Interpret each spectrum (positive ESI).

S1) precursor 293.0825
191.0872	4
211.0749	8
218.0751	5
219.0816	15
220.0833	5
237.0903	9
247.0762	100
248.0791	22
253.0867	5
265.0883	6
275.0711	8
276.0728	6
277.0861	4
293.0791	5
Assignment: Level 3: related to the [M+H]+ ion of Dihydrotanshinone i, Cc1cccc2c3c(ccc12)C1=C(C(=O)C3=O)C(C)CO1, with +O -H2 (+13.9793 Da). Likely C18H12O4, observed as [M+H]+. Treat the relationship as a lead only. Elutes at 3.5 min.
Peak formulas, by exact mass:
  293.0791: C18H13O4+ (precursor)
  275.0711: C18H11O3+ (loss of H2O)
  265.0883: C17H13O3+ (loss of CO)
  247.0762: C17H11O2+ (loss of CH2O2)
  237.0903: C16H13O2+ (loss of C2O2)
  219.0816: C16H11O+ (loss of C2H2O3)

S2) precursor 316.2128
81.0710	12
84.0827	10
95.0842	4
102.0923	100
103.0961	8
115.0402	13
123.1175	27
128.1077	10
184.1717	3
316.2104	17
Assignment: Likely formula C16H29NO5 ([M+H]+, ion C16H30NO5+). Likely class: Fatty Acyls. Elutes at 2.6 min.
Peak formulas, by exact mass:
  316.2104: C16H30NO5+ (precursor)
  128.1077: C7H14NO+ (loss of C9H16O4)
  123.1175: C9H15+ (loss of C7H15NO5)
  115.0402: C5H7O3+
  102.0923: C5H12NO+
  95.0842: C7H11+
  84.0827: C5H10N+
  81.0710: C6H9+
Chance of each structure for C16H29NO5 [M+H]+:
  COC(=O)CCC(=O)OCCN1C(C)(C)CC(O)CC1(C)C (0.11)
  CC1(C)CC(OC(=O)CCCC(=O)O)CC(C)(C)N1CCO (in silico) (0.03)
  COC(=O)CCC(=O)OC1CC(C)(C)N(CCO)C(C)(C)C1 (in silico) (0.03)
  none of these (0.83)

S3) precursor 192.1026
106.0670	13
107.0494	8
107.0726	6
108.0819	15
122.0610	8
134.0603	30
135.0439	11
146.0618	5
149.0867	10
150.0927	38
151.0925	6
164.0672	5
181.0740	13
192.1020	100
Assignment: The ion is C11H14NO2+. Elutes at 2.7 min.
Peak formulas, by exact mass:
  192.1020: C11H14NO2+ (precursor)
  150.0927: C9H12NO+ (loss of C2H2O)
  146.0618: C9H8NO+ (loss of C2H6O)
  135.0439: C8H7O2+ (loss of C3H7N)
  134.0603: C8H8NO+ (loss of C3H6O)
  122.0610: C7H8NO+ (loss of C4H6O)
  108.0819: C7H10N+ (loss of C4H4O2)
  107.0494: C7H7O+ (loss of C4H7NO)
  106.0670: C7H8N+ (loss of C4H6O2)

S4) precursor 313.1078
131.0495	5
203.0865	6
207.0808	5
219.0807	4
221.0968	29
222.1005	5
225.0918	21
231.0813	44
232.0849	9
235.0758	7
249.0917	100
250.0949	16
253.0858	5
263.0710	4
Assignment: Likely formula C18H16O5 ([M+H]+, ion C18H17O5+). Elutes at 3.6 min.
Peak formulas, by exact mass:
  263.0710: C17H11O3+ (loss of CH6O2)
  253.0858: C16H13O3+ (loss of C2H4O2)
  249.0917: C17H13O2+ (loss of CH2O2 + H2O)
  235.0758: C16H11O2+ (loss of C2H6O3)
  231.0813: C17H11O+ (loss of CH6O4)
  225.0918: C15H13O2+ (loss of C3H4O3)
  221.0968: C16H13O+ (loss of C2H4O4)
  207.0808: C15H11O+ (loss of C3H6O4)
  203.0865: C16H11+ (loss of C2H6O5)
  131.0495: C9H7O+ (loss of C9H10O4)

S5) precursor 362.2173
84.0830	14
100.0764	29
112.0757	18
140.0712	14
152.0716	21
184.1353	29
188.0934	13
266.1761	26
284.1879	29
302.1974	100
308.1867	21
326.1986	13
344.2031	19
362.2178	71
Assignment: Likely formula C17H31NO7 ([M+H]+, ion C17H32NO7+). Elutes at 3.0 min.
Peak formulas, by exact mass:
  362.2178: C17H32NO7+ (precursor)
  326.1986: C17H28NO5+ (loss of 2 H2O)
  308.1867: C17H26NO4+ (loss of 3 H2O)
  302.1974: C15H28NO5+ (loss of C2H4O2)
  284.1879: C15H26NO4+ (loss of C2H6O3)
  266.1761: C15H24NO3+ (loss of C2H8O4)
  188.0934: C8H14NO4+ (loss of C9H18O3)
  184.1353: C10H18NO2+ (loss of C7H14O5)
  152.0716: C8H10NO2+
  140.0712: C7H10NO2+
  112.0757: C6H10NO+
  100.0764: C5H10NO+
  84.0830: C5H10N+

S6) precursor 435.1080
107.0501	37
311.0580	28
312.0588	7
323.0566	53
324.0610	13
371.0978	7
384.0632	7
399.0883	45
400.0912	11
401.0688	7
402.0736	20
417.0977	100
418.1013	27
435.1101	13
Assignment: Likely formula C24H18O8 ([M+H]+, ion C24H19O8+). Elutes at 4.1 min.
Peak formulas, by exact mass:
  435.1101: C24H19O8+ (precursor)
  417.0977: C24H17O7+ (loss of H2O)
  401.0688: C23H13O7+ (loss of CH6O)
  399.0883: C24H15O6+ (loss of 2 H2O)
  371.0978: C23H15O5+ (loss of CH2O2 + H2O)
  323.0566: C18H11O6+ (loss of C6H8O2)
  311.0580: C17H11O6+ (loss of C7H8O2)
  107.0501: C7H7O+

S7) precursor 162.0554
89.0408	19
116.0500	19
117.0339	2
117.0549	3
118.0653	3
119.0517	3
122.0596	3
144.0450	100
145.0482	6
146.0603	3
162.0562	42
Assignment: Likely formula C9H7NO2 ([M+H]+, ion C9H8NO2+). Elutes at 1.4 min.
Peak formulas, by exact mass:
  162.0562: C9H8NO2+ (precursor)
  144.0450: C9H6NO+ (loss of H2O)
  116.0500: C8H6N+ (loss of CH2O2)
  89.0408: C7H5+ (loss of C2H3NO2)
Chance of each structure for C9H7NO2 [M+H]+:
  2,4-Quinolinediol, Oc1cc(O)c2ccccc2n1 (0.21)
  2,8-Quinolinediol, O=c1ccc2cccc(O)c2[nH]1 (0.06)
  quinoline-2,6-diol, Oc1ccc2nc(O)ccc2c1 (0.04)
  7-hydroxy-1H-quinolin-2-one, O=c1ccc2ccc(O)cc2[nH]1 (0.04)
  none of these (0.65)

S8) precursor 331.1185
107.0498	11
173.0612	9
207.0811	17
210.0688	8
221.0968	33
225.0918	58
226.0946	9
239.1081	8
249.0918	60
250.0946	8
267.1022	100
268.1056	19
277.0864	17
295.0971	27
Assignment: Likely formula C18H18O6 ([M+H]+, ion C18H19O6+). Elutes at 3.7 min.
Peak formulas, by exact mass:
  295.0971: C18H15O4+ (loss of 2 H2O)
  277.0864: C18H13O3+ (loss of 3 H2O)
  267.1022: C17H15O3+ (loss of CH2O2 + H2O)
  249.0918: C17H13O2+ (loss of CH6O4)
  239.1081: C16H15O2+ (loss of C2H4O4)
  225.0918: C15H13O2+ (loss of C3H6O4)
  221.0968: C16H13O+ (loss of C2H6O5)
  207.0811: C15H11O+ (loss of C3H8O5)
  173.0612: C11H9O2+ (loss of C7H10O4)
  107.0498: C7H7O+

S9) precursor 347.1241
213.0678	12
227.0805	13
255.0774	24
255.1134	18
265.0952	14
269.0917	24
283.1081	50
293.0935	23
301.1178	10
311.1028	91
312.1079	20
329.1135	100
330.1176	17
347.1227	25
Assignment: Likely formula C17H18N2O6 ([M+H]+, ion C17H19N2O6+). Elutes at 3.5 min.
Peak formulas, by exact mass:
  347.1227: C17H19N2O6+ (precursor)
  329.1135: C17H17N2O5+ (loss of H2O)
  311.1028: C17H15N2O4+ (loss of 2 H2O)
  301.1178: C16H17N2O4+ (loss of CH2O2)
  293.0935: C17H13N2O3+ (loss of 3 H2O)
  283.1081: C16H15N2O3+ (loss of CH2O2 + H2O)
  269.0917: C15H13N2O3+ (loss of C2H6O3)
  255.1134: C15H15N2O2+ (loss of C2H4O4)
  255.0774: C14H11N2O3+ (loss of C3H8O3)
  213.0678: C12H9N2O2+ (loss of C5H10O4)

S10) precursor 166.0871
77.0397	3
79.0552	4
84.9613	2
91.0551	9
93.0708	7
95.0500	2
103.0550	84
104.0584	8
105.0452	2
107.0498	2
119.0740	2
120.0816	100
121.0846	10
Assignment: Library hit: Phenylalanine; C9H11NO2; [M+H]+; NC(Cc1ccccc1)C(=O)O. Elutes at 0.5 min.
Peak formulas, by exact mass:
  120.0816: C8H10N+ phenylalanine immonium
  107.0498: C7H7O+ (loss of C2H5NO)
  103.0550: C8H7+ (loss of CH5NO2)
  95.0500: C6H7O+ (loss of C3H5NO)
  93.0708: C7H9+ (*Cc1ccccc1)
  91.0551: C7H7+ benzyl/tropylium
  79.0552: C6H7+ (*c1ccccc1)

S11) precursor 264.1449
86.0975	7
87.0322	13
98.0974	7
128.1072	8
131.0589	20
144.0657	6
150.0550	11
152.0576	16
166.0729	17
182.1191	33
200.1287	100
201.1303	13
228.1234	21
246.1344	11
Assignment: Likely formula C11H21NO6 ([M+H]+, ion C11H22NO6+). Elutes at 0.4 min.
Peak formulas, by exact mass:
  246.1344: C11H20NO5+ (loss of H2O)
  228.1234: C11H18NO4+ (loss of 2 H2O)
  200.1287: C10H18NO3+ (loss of CH2O2 + H2O)
  182.1191: C10H16NO2+ (loss of CH6O4)
  166.0729: C5H12NO5+ (loss of C6H10O)
  152.0576: C4H10NO5+ (loss of C7H12O)
  150.0550: C8H8NO2+ (loss of C3H14O4)
  144.0657: C6H10NO3+ (loss of C5H12O3)
  128.1072: C7H14NO+ (loss of C4H8O5)
  98.0974: C6H12N+ (loss of C5H10O6)
  86.0975: C5H12N+ (loss of C6H10O6)
Chance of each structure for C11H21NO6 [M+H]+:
  CC(C)CC(NCC(=O)C(O)C(O)CO)C(=O)O (0.19)
  CC(C)CC(NCC1(O)OCC(O)C1O)C(=O)O (in silico) (0.16)
  none of these (0.65)

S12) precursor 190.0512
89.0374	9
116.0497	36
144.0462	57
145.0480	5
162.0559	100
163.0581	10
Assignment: C10H7NO3, seen as [M+H]+. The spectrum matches Kynurenic acid, c1ccc2c(=O)cc(C(=O)O)[nH]c2c1 (MSI level 2). Could also be 1-oxo-1,2-dihydroisoquinoline-3-carboxylic acid (O=C(O)c1cc2ccccc2c(=O)[nH]1). Elutes at 1.6 min.
Peak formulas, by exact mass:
  162.0559: C9H8NO2+ (loss of CO)
  144.0462: C9H6NO+ (loss of CH2O2)
  116.0497: C8H6N+ (loss of C2H2O3)
  89.0374: C7H5+ (loss of C3H3NO3)

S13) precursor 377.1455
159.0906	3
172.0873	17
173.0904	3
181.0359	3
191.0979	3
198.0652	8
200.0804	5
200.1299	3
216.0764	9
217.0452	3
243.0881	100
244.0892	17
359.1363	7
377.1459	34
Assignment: Riboflavin, Cc1cc2nc3c(=O)[nH]c(=O)nc-3n(CC(O)C(O)C(O)CO)c2cc1C; C17H20N4O6, [M+H]+. No standard was run. Likely class: Pteridines and derivatives. Elutes at 2.9 min.
Peak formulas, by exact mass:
  377.1459: C17H21N4O6+ (precursor)
  359.1363: C17H19N4O5+ (loss of H2O)
  216.0764: C11H10N3O2+ (loss of C6H11NO4)
  172.0873: C10H10N3+
Chance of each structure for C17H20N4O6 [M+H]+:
  Riboflavin, Cc1cc2nc3c(=O)[nH]c(=O)nc-3n(CC(O)C(O)C(O)CO)c2cc1C (0.93)
  none of these (0.07)

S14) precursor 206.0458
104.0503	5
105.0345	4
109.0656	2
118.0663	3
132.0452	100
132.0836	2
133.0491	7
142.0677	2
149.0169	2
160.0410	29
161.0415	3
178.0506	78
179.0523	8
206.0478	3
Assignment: Level 2: xanthurenic acid | C10H7NO4 | [M+H]+ | O=C(O)c1cc(O)c2cccc(O)c2n1. Elutes at 1.3 min.
Peak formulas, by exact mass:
  206.0478: C10H8NO4+ (precursor)
  178.0506: C9H8NO3+ (loss of CO)
  160.0410: C9H6NO2+ (loss of CH2O2)
  132.0452: C8H6NO+ (loss of C2H2O3)
  104.0503: C7H6N+ (loss of C3H2O4)

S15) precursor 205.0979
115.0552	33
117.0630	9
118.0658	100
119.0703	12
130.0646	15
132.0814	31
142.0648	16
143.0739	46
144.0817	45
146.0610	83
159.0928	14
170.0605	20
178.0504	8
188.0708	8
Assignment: Level 2: Tryptophan | C11H12N2O2 | [M+H]+ | NC(Cc1c[nH]c2ccccc12)C(=O)O. Elutes at 1.1 min.
Peak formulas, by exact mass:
  188.0708: C11H10NO2+ (loss of NH3)
  170.0605: C11H8NO+ (loss of H2O + NH3)
  159.0928: C10H11N2+ tryptophan immonium
  146.0610: C9H8NO+ (loss of C2H5NO)
  144.0817: C10H10N+ (loss of CH3NO2)
  142.0648: C10H8N+ (loss of CH5NO2)
  132.0814: C9H10N+ (*Cc1c[nH]c2ccccc12)
  130.0646: C9H8N+ indolylmethyl (quinolinium)
  118.0658: C8H8N+ (*c1c[nH]c2ccccc12)
  115.0552: C9H7+ (loss of C2H6N2O2)

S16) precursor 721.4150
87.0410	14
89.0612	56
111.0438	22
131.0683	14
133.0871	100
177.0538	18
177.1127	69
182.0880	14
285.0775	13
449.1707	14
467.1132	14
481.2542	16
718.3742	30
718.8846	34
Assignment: No confident match or formula. Elutes at 4.1 min.

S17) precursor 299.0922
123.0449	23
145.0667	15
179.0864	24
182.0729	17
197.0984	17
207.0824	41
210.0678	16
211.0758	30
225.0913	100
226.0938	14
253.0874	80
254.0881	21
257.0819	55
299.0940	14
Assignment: The ion is C17H15O5+. Elutes at 3.6 min.
Peak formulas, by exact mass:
  299.0940: C17H15O5+ (precursor)
  257.0819: C15H13O4+ (loss of C2H2O)
  253.0874: C16H13O3+ (loss of CH2O2)
  225.0913: C15H13O2+ (loss of C2H2O3)
  211.0758: C14H11O2+ (loss of C3H4O3)
  207.0824: C15H11O+ (loss of C2H4O4)
  197.0984: C14H13O+ (loss of C3H2O4)
  179.0864: C14H11+ (loss of C3H4O5)
  145.0667: C10H9O+ (loss of C7H6O4)

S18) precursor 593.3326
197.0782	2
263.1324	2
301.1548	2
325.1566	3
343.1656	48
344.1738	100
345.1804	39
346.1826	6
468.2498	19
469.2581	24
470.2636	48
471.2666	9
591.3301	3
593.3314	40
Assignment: Likely formula C33H44N4O6 ([M+H]+, ion C33H45N4O6+). Elutes at 4.2 min.
Peak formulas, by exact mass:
  593.3314: C33H45N4O6+ (precursor)
  470.2636: C26H36N3O5+ (loss of C7H9NO)
  469.2581: C28H37O6+ (loss of C5H8N4)
  468.2498: C26H34N3O5+ (loss of C7H11NO)
Chance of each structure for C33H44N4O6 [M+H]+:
  Urobilinogen, CCC1=C(C)C(Cc2[nH]c(Cc3[nH]c(CC4NC(=O)C(C)=C4CC)c(C)c3CCC(=O)O)c(CCC(=O)O)c2C)NC1=O (0.49)
  CCC1=C(C)C(Cc2[nH]c(Cc3[nH]c(CC4NC(=O)C(CC)=C4C)c(C)c3CCC(=O)O)c(CCC(=O)O)c2C)NC1=O (0.03)
  CCC=C(C)C(Cc1[nH]c(C=C2N=C(CC3NC(=O)C(C)=C3CC)C(C)=C2CCC(=O)O)c(CCC(=O)O)c1C)NC=O (0.03)
  none of these (0.45)

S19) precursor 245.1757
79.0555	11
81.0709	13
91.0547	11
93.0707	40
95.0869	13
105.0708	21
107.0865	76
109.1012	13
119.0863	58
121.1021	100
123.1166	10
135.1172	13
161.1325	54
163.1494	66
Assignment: Likely formula C13H24O4 ([M+H]+, ion C13H25O4+). Elutes at 3.3 min.
Peak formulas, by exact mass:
  163.1494: C12H19+ (loss of CH6O4)
  161.1325: C12H17+ (loss of CH8O4)
  135.1172: C10H15+ (loss of C3H10O4)
  123.1166: C9H15+ (loss of C4H10O4)
  121.1021: C9H13+ (loss of C4H12O4)
  119.0863: C9H11+ (loss of C4H14O4)
  109.1012: C8H13+ (loss of C5H12O4)
  107.0865: C8H11+ (loss of C5H14O4)
  105.0708: C8H9+ (loss of C5H16O4)
  95.0869: C7H11+ (loss of C6H14O4)
  93.0707: C7H9+ (loss of C6H16O4)
  91.0547: C7H7+ (loss of C6H18O4)
  81.0709: C6H9+ (loss of C7H16O4)
  79.0555: C6H7+ (loss of C7H18O4)

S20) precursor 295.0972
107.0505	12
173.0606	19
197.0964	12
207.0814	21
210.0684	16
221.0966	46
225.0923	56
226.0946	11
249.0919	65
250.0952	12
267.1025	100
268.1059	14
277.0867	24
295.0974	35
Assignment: The ion is C18H15O4+. Elutes at 3.7 min.
Peak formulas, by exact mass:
  295.0974: C18H15O4+ (precursor)
  277.0867: C18H13O3+ (loss of H2O)
  267.1025: C17H15O3+ (loss of CO)
  249.0919: C17H13O2+ (loss of CH2O2)
  225.0923: C15H13O2+ (loss of C3H2O2)
  221.0966: C16H13O+ (loss of C2H2O3)
  207.0814: C15H11O+ (loss of C3H4O3)
  197.0964: C14H13O+ (loss of C4H2O3)
  173.0606: C11H9O2+ (loss of C7H6O2)
  107.0505: C7H7O+ (loss of C11H8O3)

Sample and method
Organism: Rhinoceros unicornis
Instrument: maXis
Study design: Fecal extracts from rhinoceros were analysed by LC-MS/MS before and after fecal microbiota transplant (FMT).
Extract: methanol
Method: maXis C18 UHPLC positive
Material: feces
Project: SD Zoo - Rhino FMT - Maxis
Tags: Rhino, fecal
